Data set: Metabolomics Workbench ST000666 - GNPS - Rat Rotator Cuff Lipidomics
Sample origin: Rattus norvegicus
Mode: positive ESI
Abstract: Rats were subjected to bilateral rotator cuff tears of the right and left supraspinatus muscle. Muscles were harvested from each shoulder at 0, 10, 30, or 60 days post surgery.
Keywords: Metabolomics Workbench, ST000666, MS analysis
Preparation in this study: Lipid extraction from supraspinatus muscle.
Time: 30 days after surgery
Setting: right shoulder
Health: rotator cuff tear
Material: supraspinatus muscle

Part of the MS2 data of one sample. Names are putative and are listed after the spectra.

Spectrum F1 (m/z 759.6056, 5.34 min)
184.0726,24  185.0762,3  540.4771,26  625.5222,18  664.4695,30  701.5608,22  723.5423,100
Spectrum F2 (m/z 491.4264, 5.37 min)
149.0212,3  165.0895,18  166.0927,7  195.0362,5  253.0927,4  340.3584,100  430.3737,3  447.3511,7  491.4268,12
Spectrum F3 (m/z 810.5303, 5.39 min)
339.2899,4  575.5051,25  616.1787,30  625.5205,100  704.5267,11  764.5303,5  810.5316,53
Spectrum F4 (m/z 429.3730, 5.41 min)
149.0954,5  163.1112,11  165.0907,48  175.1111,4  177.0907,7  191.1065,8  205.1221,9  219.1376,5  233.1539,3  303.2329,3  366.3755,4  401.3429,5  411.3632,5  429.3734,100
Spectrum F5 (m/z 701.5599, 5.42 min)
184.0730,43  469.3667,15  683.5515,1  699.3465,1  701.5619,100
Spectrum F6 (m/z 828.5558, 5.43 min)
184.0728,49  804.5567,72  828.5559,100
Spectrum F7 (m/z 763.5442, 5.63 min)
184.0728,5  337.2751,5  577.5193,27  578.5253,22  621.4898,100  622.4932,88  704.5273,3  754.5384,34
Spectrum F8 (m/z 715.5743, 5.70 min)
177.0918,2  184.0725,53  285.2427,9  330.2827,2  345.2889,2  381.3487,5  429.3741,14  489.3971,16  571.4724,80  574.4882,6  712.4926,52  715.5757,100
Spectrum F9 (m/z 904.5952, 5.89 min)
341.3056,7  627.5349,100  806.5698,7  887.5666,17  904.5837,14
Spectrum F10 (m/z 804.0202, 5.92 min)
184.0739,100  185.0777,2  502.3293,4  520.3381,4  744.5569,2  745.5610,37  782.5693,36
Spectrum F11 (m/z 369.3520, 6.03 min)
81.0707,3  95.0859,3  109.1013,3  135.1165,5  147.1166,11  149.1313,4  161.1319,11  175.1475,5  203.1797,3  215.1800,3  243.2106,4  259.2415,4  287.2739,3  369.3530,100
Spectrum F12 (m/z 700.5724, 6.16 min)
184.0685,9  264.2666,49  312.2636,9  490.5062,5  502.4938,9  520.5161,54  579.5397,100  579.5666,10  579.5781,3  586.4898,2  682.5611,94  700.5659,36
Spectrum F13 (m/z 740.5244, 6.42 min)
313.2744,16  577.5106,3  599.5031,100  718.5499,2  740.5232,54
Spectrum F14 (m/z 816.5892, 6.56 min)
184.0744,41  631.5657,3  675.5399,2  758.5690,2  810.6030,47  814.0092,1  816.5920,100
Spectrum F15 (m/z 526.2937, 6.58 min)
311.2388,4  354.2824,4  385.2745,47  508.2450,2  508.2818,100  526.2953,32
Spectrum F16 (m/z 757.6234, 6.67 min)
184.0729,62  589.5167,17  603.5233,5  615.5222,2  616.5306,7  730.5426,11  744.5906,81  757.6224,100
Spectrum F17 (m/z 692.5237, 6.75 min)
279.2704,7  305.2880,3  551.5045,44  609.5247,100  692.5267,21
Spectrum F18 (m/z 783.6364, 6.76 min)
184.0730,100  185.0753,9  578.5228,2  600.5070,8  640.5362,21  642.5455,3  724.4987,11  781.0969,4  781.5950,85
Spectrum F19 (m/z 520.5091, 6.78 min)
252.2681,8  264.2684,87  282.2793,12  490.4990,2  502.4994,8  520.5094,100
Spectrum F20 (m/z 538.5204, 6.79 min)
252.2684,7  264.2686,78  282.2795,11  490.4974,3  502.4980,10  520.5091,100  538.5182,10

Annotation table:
F1 (759.6056): No annotation.
F2 (491.4264): No confident match or formula.
F3 (810.5303): Lipid: PS 38:5 (C44H76NO10P, [M+H]+).
Peaks: 339.2899 = C21H39O3+ | 575.5051 = C37H67O4+ | 625.5205 = C41H69O4+ | 810.5316 = precursor
F4 (429.3730): Composition C29H49O2+; not identified further. Class: Prenol lipids.
Peaks: 149.0954 = C10H13O+ | 163.1112 = C11H15O+ | 165.0907 = C10H13O2+ | 175.1111 = C12H15O+ | 177.0907 = C11H13O2+ | 191.1065 = C12H15O2+ | 205.1221 = C13H17O2+ | 219.1376 = C14H19O2+ | 233.1539 = C15H21O2+ | 303.2329 = C20H31O2+ | 401.3429 = C27H45O2+ (loss of C2H4) | 411.3632 = C29H47O+ (loss of H2O) | 429.3734 = precursor
F5 (701.5599): Fragments are those of a sphingomyelin. Mass fits SM 34:2;O2, C39H77N2O6P, as [M+H]+.
Peaks: 184.0730 = C5H15NO4P+ | 469.3667 = C24H54O6P+ | 701.5619 = precursor
F6 (828.5558): Lipid: PC 40:9 (C48H78NO8P, [M+H]+).
Peaks: 184.0728 = C5H15NO4P+ | 828.5559 = precursor
F7 (763.5442): Unassigned.
F8 (715.5743): sphingomyelin; SM 35:2;O2; C40H79N2O6P; [M+H]+.
Peaks: 184.0725 = C5H15NO4P+ | 285.2427 = C17H33O3+ | 381.3487 = C23H45N2O2+ | 715.5757 = precursor
F9 (904.5952): Likely formula C47H83O13P ([M+NH4]+, ion C47H87NO13P+).
Peaks: 341.3056 = C21H41O3+ | 627.5349 = C41H71O4+ | 806.5698 = C46H81NO8P+ (loss of CH6O5) | 887.5666 = C47H84O13P+ (loss of NH3) | 904.5837 = precursor
F10 (804.0202): No annotation.
F11 (369.3520): Composition C27H45+; not identified further. Class: Steroids and steroid derivatives.
Peaks: 81.0707 = C6H9+ | 95.0859 = C7H11+ | 109.1013 = C8H13+ | 135.1165 = C10H15+ | 147.1166 = C11H15+ | 161.1319 = C12H17+ | 175.1475 = C13H19+ | 203.1797 = C15H23+ | 215.1800 = C16H23+ | 243.2106 = C18H27+ | 259.2415 = C19H31+ | 287.2739 = C21H35+ (loss of C6H10) | 369.3530 = precursor
F12 (700.5724): Lipid: HexCer 18:1;O2/16:0 (C40H77NO8, [M+H]+).
Peaks: 682.5611 = C40H76NO7+ (loss of H2O) | 700.5659 = precursor
F13 (740.5244): [M+H]+ of PE 36:4, C41H74NO8P (rule-based lipid annotation).
Peaks: 313.2744 = C19H37O3+ | 599.5031 = C39H67O4+ | 740.5232 = precursor
F14 (816.5892): Level 3: PC O-40:8 | C48H82NO7P | [M+H]+.
Peaks: 631.5657 = C41H75O4+ | 816.5920 = precursor
F15 (526.2937): lysophosphatidylethanolamine; LPE 22:6; C27H44NO7P; [M+H]+.
Peaks: 385.2745 = C25H37O3+ | 508.2818 = C27H43NO6P+ (loss of H2O) | 526.2953 = precursor
F16 (757.6234): Fragments are those of a sphingomyelin. Mass fits SM 38:2;O2, C43H85N2O6P, as [M+H]+.
Peaks: 184.0729 = C5H15NO4P+ | 603.5233 = C34H72N2O4P+ | 757.6224 = precursor
F17 (692.5237): Fragments are those of a phosphatidylethanolamine. Mass fits PE 32:0, C37H74NO8P, as [M+H]+. Only the total of carbons and double bonds is known.
Peaks: 551.5045 = C35H67O4+ | 692.5267 = precursor
F18 (783.6364): [M+H]+ of SM 40:3;O2, C45H87N2O6P (rule-based lipid annotation).
Peaks: 184.0730 = C5H15NO4P+
F19 (520.5091): Composition C34H66NO2+; not identified further. Class: Sphingolipids.
Peaks: 252.2681 = C17H34N+ | 264.2684 = C18H34N+ | 282.2793 = C18H36NO+ | 502.4994 = C34H64NO+ (loss of H2O) | 520.5094 = precursor
F20 (538.5204): Head-group and chain ions give ceramide: Cer 18:1;O2/16:0, C34H67NO3, [M+H]+.
Peaks: 252.2684 = C17H34N+ | 264.2686 = C18H34N+ | 282.2795 = C18H36NO+ | 502.4980 = C34H64NO+ (loss of 2 H2O) | 520.5091 = C34H66NO2+ (loss of H2O) | 538.5182 = precursor
